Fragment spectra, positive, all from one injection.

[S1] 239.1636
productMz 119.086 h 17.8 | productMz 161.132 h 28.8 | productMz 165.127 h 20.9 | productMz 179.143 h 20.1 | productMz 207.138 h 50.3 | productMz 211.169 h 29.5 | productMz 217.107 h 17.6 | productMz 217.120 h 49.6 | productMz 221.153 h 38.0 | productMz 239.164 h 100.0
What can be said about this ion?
Ion formula C14H23O3+; adduct and structure open. Retention time: 863 s.
Fragment ions: 119.086: C9H11+ loss of C5H12O3; 161.132: C12H17+ loss of C2H6O3; 165.127: C11H17O+ loss of C3H6O2; 179.143: C12H19O+ loss of C2H4O2; 207.138: C13H19O2+ loss of CH4O; 211.169: C13H23O2+ loss of CO; 221.153: C14H21O2+ loss of H2O; 239.164: C14H23O3+ precursor

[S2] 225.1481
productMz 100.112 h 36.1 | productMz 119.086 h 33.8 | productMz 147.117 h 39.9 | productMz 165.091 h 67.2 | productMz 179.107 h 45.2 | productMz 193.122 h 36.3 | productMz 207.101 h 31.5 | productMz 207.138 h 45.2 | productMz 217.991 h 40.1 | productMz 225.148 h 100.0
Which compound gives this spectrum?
Ion formula C13H21O3+; adduct and structure open. Retention time: 875 s.
Fragment ions: 119.086: C9H11+ loss of C4H10O3; 147.117: C11H15+ loss of C2H6O3; 165.091: C10H13O2+ loss of C3H8O; 179.107: C11H15O2+ loss of C2H6O; 193.122: C12H17O2+ loss of CH4O; 207.138: C13H19O2+ loss of H2O; 225.148: C13H21O3+ precursor

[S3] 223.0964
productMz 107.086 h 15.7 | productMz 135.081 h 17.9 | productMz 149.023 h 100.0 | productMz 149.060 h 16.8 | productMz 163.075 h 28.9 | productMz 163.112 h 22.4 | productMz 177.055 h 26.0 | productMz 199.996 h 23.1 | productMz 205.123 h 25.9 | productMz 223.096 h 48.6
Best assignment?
Ion formula C12H15O4+; adduct and structure open. Retention time: 887 s.
Fragment ions: 107.086: C8H11+ loss of C4H4O4; 135.081: C9H11O+ loss of C3H4O3; 149.023: C8H5O3+ loss of C4H10O; 149.060: C9H9O2+ loss of C3H6O2; 163.075: C10H11O2+ loss of C2H4O2; 177.055: C10H9O3+ loss of C2H6O; 223.096: C12H15O4+ precursor

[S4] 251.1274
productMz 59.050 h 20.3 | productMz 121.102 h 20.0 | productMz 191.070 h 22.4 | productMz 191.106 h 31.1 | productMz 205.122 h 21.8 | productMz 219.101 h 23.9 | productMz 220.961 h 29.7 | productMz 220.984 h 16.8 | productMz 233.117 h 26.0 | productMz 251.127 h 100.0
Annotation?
Ion formula C14H19O4+; adduct and structure open. Retention time: 893 s.
Fragment ions: 59.050: C3H7O+ loss of C11H12O3; 121.102: C9H13+ loss of C5H6O4; 191.070: C11H11O3+ loss of C3H8O; 191.106: C12H15O2+ loss of C2H4O2; 205.122: C13H17O2+ loss of CH2O2; 219.101: C13H15O3+ loss of CH4O; 233.117: C14H17O3+ loss of H2O; 251.127: C14H19O4+ precursor

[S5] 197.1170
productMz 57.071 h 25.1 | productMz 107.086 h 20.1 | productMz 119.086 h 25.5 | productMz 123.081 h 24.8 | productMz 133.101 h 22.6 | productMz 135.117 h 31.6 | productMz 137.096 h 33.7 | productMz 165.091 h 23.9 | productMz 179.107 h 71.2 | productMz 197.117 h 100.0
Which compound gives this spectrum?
Ion formula C11H17O3+; adduct and structure open. Class: Benzofurans. Retention time: 895 s.
Fragment ions: 57.071: C4H9+ loss of C7H8O3; 107.086: C8H11+ loss of C3H6O3; 119.086: C9H11+ loss of C2H6O3; 123.081: C8H11O+ loss of C3H6O2; 133.101: C10H13+ loss of CH2O2 + H2O; 135.117: C10H15+ loss of CH2O3; 137.096: C9H13O+ loss of C2H4O2; 165.091: C10H13O2+ loss of CH4O; 179.107: C11H15O2+ loss of H2O; 197.117: C11H17O3+ precursor

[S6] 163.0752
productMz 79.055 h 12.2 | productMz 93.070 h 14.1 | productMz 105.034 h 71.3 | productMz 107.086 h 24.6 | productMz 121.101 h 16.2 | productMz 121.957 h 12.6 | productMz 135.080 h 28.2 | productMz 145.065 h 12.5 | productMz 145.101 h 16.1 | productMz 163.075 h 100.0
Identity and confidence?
Ion formula C10H11O2+; adduct and structure open. Retention time: 898 s.
Fragment ions: 79.055: C6H7+ loss of C4H4O2; 93.070: C7H9+ loss of C3H2O2; 105.034: C7H5O+ loss of C3H6O; 107.086: C8H11+ loss of C2O2; 135.080: C9H11O+ loss of CO; 145.065: C10H9O+ loss of H2O; 163.075: C10H11O2+ precursor

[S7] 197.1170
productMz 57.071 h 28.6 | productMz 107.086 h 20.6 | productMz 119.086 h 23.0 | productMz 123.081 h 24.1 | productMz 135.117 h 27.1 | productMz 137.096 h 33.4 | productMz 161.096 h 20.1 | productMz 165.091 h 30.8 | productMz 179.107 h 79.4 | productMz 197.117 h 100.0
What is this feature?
Ion formula C11H17O3+; adduct and structure open. Retention time: 901 s.
Fragment ions: 57.071: C4H9+ loss of C7H8O3; 107.086: C8H11+ loss of C3H6O3; 119.086: C9H11+ loss of C2H6O3; 123.081: C8H11O+ loss of C3H6O2; 135.117: C10H15+ loss of CH2O3; 137.096: C9H13O+ loss of C2H4O2; 161.096: C11H13O+ loss of 2 H2O; 165.091: C10H13O2+ loss of CH4O; 179.107: C11H15O2+ loss of H2O; 197.117: C11H17O3+ precursor

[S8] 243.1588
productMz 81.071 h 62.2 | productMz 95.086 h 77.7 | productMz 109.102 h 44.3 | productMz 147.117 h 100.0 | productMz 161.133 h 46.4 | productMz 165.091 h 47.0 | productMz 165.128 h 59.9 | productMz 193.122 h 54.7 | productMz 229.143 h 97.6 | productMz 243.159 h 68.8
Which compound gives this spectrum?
C13H23O4+; most likely C13H22O4 as [M+H]+. No structure assigned. Retention time: 902 s.
Fragment ions: 81.071: C6H9+ loss of C7H14O4; 95.086: C7H11+ loss of C6H12O4; 109.102: C8H13+ loss of C5H10O4; 147.117: C11H15+ loss of C2H8O4; 161.133: C12H17+ loss of CH6O4; 165.091: C10H13O2+ loss of C3H10O2; 165.128: C11H17O+ loss of C2H6O3; 193.122: C12H17O2+ loss of CH6O2; 229.143: C12H21O4+ loss of CH2; 243.159: C13H23O4+ precursor

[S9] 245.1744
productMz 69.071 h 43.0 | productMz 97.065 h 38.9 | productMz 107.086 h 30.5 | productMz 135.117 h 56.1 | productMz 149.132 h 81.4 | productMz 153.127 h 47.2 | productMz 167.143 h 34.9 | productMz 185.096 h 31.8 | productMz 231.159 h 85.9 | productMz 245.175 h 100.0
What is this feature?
C13H25O4+; most likely C13H24O4 as [M+H]+. No structure assigned. Retention time: 908 s.
Fragment ions: 69.071: C5H9+ loss of C8H16O4; 97.065: C6H9O+ loss of C7H16O3; 107.086: C8H11+ loss of C5H14O4; 135.117: C10H15+ loss of C3H10O4; 149.132: C11H17+ loss of C2H8O4; 153.127: C10H17O+ loss of C3H8O3; 167.143: C11H19O+ loss of C2H6O3; 231.159: C12H23O4+ loss of CH2; 245.175: C13H25O4+ precursor
Ranked candidates for C13H24O4 [M+H]+: 0.20 Brassylic acid, O=C(O)CCCCCCCCCCCC(=O)O; 0.16 12-methoxy-12-oxododecanoic acid, COC(=O)CCCCCCCCCCC(=O)O; 0.64 something else

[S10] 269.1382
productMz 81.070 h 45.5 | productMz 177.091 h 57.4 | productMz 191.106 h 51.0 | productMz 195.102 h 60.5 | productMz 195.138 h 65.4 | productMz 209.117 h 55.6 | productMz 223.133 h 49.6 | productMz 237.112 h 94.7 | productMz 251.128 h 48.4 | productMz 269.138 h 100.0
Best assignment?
Ion formula C14H21O5+; adduct and structure open. Retention time: 911 s.
Fragment ions: 81.070: C6H9+ loss of C8H12O5; 177.091: C11H13O2+ loss of C3H8O3; 191.106: C12H15O2+ loss of C2H6O3; 195.102: C11H15O3+ loss of C3H6O2; 195.138: C12H19O2+ loss of C2H2O3; 209.117: C12H17O3+ loss of C2H4O2; 223.133: C13H19O3+ loss of CH2O2; 237.112: C13H17O4+ loss of CH4O; 251.128: C14H19O4+ loss of H2O; 269.138: C14H21O5+ precursor

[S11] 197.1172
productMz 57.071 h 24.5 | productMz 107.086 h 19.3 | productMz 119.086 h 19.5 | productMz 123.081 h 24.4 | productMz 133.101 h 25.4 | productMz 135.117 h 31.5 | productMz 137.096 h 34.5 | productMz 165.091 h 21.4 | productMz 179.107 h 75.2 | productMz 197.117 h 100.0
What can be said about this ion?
Tentative: Loliolide (C11H16O3, [M+H]+), CC1(C)CC(O)CC2(C)OC(=O)C=C12, or a close isomer. Retention time: 914 s.
Fragment ions: 107.086: C8H11+ loss of C3H6O3; 119.086: C9H11+ loss of C2H6O3; 123.081: C8H11O+ loss of C3H6O2; 133.101: C10H13+ loss of CH2O2 + H2O; 135.117: C10H15+ loss of CH2O3; 137.096: C9H13O+ loss of C2H4O2; 179.107: C11H15O2+ loss of H2O; 197.117: C11H17O3+ precursor

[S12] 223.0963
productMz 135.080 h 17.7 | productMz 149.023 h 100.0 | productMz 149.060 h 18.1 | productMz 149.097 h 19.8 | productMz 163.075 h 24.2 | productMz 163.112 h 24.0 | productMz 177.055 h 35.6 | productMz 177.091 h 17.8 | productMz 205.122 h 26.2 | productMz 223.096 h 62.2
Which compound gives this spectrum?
Ion formula C12H15O4+; adduct and structure open. Retention time: 919 s.
Fragment ions: 135.080: C9H11O+ loss of C3H4O3; 149.023: C8H5O3+ loss of C4H10O; 149.060: C9H9O2+ loss of C3H6O2; 149.097: C10H13O+ loss of C2H2O3; 163.075: C10H11O2+ loss of C2H4O2; 177.055: C10H9O3+ loss of C2H6O; 177.091: C11H13O2+ loss of CH2O2; 223.096: C12H15O4+ precursor

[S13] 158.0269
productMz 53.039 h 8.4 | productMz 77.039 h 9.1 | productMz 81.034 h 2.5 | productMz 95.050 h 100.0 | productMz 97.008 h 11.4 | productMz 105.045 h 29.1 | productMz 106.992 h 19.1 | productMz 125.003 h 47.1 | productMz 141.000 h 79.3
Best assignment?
Ion formula C6H8NO2S+; adduct and structure open. Class: Benzene and substituted derivatives. Retention time: 920 s.
Fragment ions: 53.039: C4H5+ loss of C2H3NO2S; 77.039: C6H5+ loss of H3NO2S; 95.050: C6H7O+ loss of HNOS; 141.000: C6H5O2S+ loss of NH3

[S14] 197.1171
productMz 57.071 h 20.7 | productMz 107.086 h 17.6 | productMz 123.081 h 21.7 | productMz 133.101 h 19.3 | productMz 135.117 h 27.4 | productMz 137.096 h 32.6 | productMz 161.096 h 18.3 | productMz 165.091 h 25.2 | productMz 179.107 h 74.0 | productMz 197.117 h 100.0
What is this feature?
Ion formula C11H17O3+; adduct and structure open. Class: Benzofurans. Retention time: 921 s.
Fragment ions: 57.071: C4H9+ loss of C7H8O3; 107.086: C8H11+ loss of C3H6O3; 123.081: C8H11O+ loss of C3H6O2; 133.101: C10H13+ loss of CH2O2 + H2O; 135.117: C10H15+ loss of CH2O3; 137.096: C9H13O+ loss of C2H4O2; 161.096: C11H13O+ loss of 2 H2O; 165.091: C10H13O2+ loss of CH4O; 179.107: C11H15O2+ loss of H2O; 197.117: C11H17O3+ precursor

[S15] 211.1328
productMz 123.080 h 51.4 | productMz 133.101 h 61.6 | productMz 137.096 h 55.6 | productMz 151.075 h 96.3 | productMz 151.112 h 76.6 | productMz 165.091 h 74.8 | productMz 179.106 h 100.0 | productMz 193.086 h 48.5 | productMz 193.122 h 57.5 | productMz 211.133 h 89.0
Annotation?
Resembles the [M+H]+ spectrum of Methyl jasmonate (CCC=CCC1C(=O)CCC1CC(=O)OC, m/z 225.1485); the precursor differs by -CH2. Ion C12H19O3+, neutral C12H18O3. The formula is firmer than the structure. Retention time: 923 s.
Fragment ions: 123.080: C8H11O+ loss of C4H8O2; 133.101: C10H13+ loss of C2H6O3; 137.096: C9H13O+ loss of C3H6O2; 151.075: C9H11O2+ loss of C3H8O; 151.112: C10H15O+ loss of C2H4O2; 165.091: C10H13O2+ loss of C2H6O; 179.106: C11H15O2+ loss of CH4O; 193.122: C12H17O2+ loss of H2O; 211.133: C12H19O3+ precursor

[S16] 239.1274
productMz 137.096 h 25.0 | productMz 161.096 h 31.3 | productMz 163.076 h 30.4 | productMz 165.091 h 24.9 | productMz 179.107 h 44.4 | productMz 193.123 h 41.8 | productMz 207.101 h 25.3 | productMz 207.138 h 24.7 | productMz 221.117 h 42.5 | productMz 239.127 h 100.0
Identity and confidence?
C13H19O4+; most likely C13H18O4 as [M+H]+. No structure assigned. Retention time: 924 s.
Fragment ions: 137.096: C9H13O+ loss of C4H6O3; 161.096: C11H13O+ loss of C2H6O3; 163.076: C10H11O2+ loss of C3H8O2; 165.091: C10H13O2+ loss of C3H6O2; 179.107: C11H15O2+ loss of C2H4O2; 193.123: C12H17O2+ loss of CH2O2; 207.101: C12H15O3+ loss of CH4O; 221.117: C13H17O3+ loss of H2O; 239.127: C13H19O4+ precursor

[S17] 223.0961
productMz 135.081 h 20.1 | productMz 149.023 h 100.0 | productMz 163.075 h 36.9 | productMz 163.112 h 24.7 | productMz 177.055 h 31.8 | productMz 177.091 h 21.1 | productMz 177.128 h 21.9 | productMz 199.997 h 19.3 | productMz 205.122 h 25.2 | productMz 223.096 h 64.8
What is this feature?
Ion formula C12H15O4+; adduct and structure open. Retention time: 933 s.
Fragment ions: 135.081: C9H11O+ loss of C3H4O3; 149.023: C8H5O3+ loss of C4H10O; 163.075: C10H11O2+ loss of C2H4O2; 177.055: C10H9O3+ loss of C2H6O; 177.091: C11H13O2+ loss of CH2O2; 223.096: C12H15O4+ precursor

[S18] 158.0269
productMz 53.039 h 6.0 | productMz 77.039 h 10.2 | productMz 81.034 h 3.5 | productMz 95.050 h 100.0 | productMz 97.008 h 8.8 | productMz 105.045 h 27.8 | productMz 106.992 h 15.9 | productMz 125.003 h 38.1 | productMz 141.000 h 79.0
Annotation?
Ion formula C6H8NO2S+; adduct and structure open. Class: Benzene and substituted derivatives. Retention time: 935 s.
Fragment ions: 53.039: C4H5+ loss of C2H3NO2S; 77.039: C6H5+ loss of H3NO2S; 95.050: C6H7O+ loss of HNOS; 141.000: C6H5O2S+ loss of NH3

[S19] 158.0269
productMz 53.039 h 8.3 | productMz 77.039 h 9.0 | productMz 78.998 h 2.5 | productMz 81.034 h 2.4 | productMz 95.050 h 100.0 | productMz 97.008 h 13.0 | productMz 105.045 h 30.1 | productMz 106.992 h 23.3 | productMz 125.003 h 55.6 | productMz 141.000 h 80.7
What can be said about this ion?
Ion formula C6H8NO2S+; adduct and structure open. Class: Benzene and substituted derivatives. Retention time: 959 s.
Fragment ions: 53.039: C4H5+ loss of C2H3NO2S; 77.039: C6H5+ loss of H3NO2S; 95.050: C6H7O+ loss of HNOS; 141.000: C6H5O2S+ loss of NH3

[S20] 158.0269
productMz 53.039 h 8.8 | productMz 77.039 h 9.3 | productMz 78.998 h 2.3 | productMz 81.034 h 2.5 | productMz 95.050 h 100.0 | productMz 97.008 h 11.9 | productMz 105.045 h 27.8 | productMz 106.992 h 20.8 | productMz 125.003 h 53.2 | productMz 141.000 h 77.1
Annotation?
Ion formula C6H8NO2S+; adduct and structure open. Class: Benzene and substituted derivatives. Retention time: 966 s.
Fragment ions: 53.039: C4H5+ loss of C2H3NO2S; 77.039: C6H5+ loss of H3NO2S; 95.050: C6H7O+ loss of HNOS; 141.000: C6H5O2S+ loss of NH3

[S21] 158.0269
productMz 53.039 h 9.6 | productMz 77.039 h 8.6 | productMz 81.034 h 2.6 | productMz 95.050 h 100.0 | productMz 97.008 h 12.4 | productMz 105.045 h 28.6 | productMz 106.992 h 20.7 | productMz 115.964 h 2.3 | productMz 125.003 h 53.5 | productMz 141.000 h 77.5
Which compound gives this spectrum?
Ion formula C6H8NO2S+; adduct and structure open. Retention time: 973 s.
Fragment ions: 53.039: C4H5+ loss of C2H3NO2S; 77.039: C6H5+ loss of H3NO2S; 95.050: C6H7O+ loss of HNOS; 141.000: C6H5O2S+ loss of NH3

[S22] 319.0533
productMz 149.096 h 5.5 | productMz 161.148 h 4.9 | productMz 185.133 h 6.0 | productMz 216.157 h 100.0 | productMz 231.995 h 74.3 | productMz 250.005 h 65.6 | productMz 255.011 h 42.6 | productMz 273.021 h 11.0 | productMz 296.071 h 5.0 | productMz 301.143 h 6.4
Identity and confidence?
Not annotated. Retention time: 977 s.

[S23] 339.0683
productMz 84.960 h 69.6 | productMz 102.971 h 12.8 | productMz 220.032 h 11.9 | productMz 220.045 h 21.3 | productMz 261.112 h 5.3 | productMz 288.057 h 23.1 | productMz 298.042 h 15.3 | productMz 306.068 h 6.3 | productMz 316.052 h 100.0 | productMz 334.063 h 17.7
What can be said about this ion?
Not annotated. Retention time: 977 s.

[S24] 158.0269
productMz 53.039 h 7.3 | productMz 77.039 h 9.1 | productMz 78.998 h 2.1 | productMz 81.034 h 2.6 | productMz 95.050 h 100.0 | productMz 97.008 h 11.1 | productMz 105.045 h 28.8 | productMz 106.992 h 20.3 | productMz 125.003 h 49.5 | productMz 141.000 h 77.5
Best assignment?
Ion formula C6H8NO2S+; adduct and structure open. Class: Benzene and substituted derivatives. Retention time: 979 s.
Fragment ions: 53.039: C4H5+ loss of C2H3NO2S; 77.039: C6H5+ loss of H3NO2S; 95.050: C6H7O+ loss of HNOS; 141.000: C6H5O2S+ loss of NH3

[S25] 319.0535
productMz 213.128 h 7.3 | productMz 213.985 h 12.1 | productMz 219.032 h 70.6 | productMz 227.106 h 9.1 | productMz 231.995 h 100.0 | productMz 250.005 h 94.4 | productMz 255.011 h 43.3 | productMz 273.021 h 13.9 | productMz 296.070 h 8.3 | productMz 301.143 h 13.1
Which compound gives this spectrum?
Unknown. Retention time: 984 s.

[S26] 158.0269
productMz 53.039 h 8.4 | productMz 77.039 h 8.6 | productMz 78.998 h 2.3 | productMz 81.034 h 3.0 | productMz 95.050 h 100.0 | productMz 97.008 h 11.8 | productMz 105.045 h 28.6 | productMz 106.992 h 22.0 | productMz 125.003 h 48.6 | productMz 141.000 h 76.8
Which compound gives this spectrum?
Ion formula C6H8NO2S+; adduct and structure open. Class: Benzene and substituted derivatives. Retention time: 986 s.
Fragment ions: 53.039: C4H5+ loss of C2H3NO2S; 77.039: C6H5+ loss of H3NO2S; 95.050: C6H7O+ loss of HNOS; 141.000: C6H5O2S+ loss of NH3

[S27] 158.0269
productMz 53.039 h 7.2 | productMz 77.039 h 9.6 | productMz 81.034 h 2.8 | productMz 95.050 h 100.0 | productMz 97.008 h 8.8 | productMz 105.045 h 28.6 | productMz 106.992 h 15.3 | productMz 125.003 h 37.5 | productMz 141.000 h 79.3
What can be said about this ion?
Ion formula C6H8NO2S+; adduct and structure open. Class: Benzene and substituted derivatives. Retention time: 995 s.
Fragment ions: 53.039: C4H5+ loss of C2H3NO2S; 77.039: C6H5+ loss of H3NO2S; 95.050: C6H7O+ loss of HNOS; 141.000: C6H5O2S+ loss of NH3

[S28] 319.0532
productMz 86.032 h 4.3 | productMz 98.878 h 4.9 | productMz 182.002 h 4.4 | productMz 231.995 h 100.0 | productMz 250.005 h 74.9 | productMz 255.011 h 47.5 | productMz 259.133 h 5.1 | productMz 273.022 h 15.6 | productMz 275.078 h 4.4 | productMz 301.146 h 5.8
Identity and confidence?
No confident match or formula. Retention time: 998 s.

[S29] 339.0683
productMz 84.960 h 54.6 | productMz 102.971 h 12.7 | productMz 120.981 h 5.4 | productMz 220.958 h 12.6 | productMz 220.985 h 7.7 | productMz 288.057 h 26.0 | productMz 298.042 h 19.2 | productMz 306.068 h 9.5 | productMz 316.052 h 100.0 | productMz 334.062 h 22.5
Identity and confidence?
Unknown. Retention time: 1001 s.

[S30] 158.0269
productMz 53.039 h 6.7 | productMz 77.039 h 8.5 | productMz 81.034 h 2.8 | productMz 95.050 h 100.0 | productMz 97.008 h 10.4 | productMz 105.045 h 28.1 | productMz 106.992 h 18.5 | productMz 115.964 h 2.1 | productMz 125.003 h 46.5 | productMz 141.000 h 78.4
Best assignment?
Ion formula C6H8NO2S+; adduct and structure open. Class: Benzene and substituted derivatives. Retention time: 1004 s.
Fragment ions: 53.039: C4H5+ loss of C2H3NO2S; 77.039: C6H5+ loss of H3NO2S; 95.050: C6H7O+ loss of HNOS; 141.000: C6H5O2S+ loss of NH3

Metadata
Source given for the study: environmental samples
Preparation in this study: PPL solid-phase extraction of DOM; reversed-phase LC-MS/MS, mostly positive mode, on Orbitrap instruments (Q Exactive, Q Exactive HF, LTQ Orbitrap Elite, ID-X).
Material: algae extract 5% in marine DOM
Method: laboratory 8
Extract: PPL solid-phase extraction
Title: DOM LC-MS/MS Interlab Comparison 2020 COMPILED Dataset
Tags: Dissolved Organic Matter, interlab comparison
